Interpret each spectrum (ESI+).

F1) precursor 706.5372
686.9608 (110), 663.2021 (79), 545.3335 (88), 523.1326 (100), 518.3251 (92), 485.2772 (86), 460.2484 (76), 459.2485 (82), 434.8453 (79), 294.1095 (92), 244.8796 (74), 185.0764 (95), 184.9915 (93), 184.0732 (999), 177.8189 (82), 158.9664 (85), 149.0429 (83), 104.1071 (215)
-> Fragments are those of a phosphatidylcholine. Mass fits PC 30:0, C38H76NO8P, as [M+H]+. RT 6.8 min.
Annotated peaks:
- 104.1071 C5H14NO+
- 294.1095 C11H21NO6P+

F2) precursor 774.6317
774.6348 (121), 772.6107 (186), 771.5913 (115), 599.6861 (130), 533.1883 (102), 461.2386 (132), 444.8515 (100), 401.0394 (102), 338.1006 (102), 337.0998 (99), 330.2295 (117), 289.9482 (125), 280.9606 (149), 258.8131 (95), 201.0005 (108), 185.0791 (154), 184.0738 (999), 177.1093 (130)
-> ether phosphatidylcholine; PC O-36:1; C44H88NO7P; [M+H]+. RT 7.6 min.

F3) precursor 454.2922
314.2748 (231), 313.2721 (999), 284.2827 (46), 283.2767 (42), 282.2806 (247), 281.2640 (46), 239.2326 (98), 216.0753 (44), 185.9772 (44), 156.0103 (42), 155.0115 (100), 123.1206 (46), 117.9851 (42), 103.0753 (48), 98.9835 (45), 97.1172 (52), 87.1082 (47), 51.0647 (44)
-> [M+H]+ of LPE 16:0, C21H44NO7P (rule-based lipid annotation). RT 6.7 min.
Annotated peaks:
- 98.9835 H4O4P+
- 103.0753 C5H11O2+
- 155.0115 C3H8O5P+
- 282.2806 C18H36NO+ (loss of C3H9O6P)
- 313.2721 C19H37O3+ (loss of C2H8NO4P)

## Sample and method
Source: Homo sapiens
Acquired on: maXis
Material: sputum
Method: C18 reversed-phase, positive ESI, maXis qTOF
Title: Cross Sectional CF Sputum Samples
Keywords: cystic fibrosis, sputum
MassIVE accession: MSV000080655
